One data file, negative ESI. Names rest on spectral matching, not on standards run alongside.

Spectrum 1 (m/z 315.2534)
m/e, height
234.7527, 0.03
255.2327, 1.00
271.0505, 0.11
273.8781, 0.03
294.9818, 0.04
Ion formula C18H35O4-; adduct and structure open.

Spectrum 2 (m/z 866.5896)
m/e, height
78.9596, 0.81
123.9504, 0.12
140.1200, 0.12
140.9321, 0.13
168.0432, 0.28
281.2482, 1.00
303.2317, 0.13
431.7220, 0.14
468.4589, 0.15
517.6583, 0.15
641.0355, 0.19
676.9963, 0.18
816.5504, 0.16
Ion formula C46H86NNaO10P-; adduct and structure open. This ion alone may not settle the call.

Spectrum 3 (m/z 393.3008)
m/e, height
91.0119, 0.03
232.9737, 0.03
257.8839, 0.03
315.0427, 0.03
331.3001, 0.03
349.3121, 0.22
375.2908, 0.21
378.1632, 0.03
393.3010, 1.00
Ion C24H41O4-, likely [M-H]- of C24H42O4; structure open.

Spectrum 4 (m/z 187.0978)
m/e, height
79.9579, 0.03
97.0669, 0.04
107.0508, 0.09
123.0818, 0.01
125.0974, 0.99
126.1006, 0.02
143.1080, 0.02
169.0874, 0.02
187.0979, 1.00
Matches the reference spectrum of Azelaic acid. Formula C9H16O4, ion [M-H]-, structure O=C(O)CCCCCCCC(=O)O. Lipid shorthand: FA 9:1;O2. Regioisomers cannot be ruled out by MS2. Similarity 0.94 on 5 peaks.

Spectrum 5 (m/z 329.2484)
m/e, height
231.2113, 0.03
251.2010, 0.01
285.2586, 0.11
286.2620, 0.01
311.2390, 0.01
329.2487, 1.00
Ion formula C22H33O2-; adduct and structure open.

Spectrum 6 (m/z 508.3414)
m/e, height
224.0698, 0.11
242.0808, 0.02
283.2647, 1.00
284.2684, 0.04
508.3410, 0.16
Ion C25H51NO7P-, likely [M-H]- of C25H52NO7P; structure open.
Candidates for C25H52NO7P [M-H]-, with the chance of each: CCCCCCCCCCCCCCCCCC(=O)OCC(O)COP(=O)(O)OCCN(C)C, p=0.47; other, p=0.53

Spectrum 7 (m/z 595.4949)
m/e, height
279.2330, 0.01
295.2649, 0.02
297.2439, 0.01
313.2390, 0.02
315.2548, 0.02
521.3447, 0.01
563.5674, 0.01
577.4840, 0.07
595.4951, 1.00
Ion C36H67O6-, likely [M-H]- of C36H68O6; structure open.

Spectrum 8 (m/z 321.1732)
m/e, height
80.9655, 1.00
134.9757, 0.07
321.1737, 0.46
Ion C15H29O5S-, likely [M-H]- of C15H30O5S; structure open. Class: Fatty Acyls.
Candidates for C15H30O5S [M-H]-, with the chance of each: 3-dodecoxy-3-oxopropane-1-sulfonic acid, CCCCCCCCCCCCOC(=O)CCS(=O)(=O)O, p=0.48; other, p=0.52
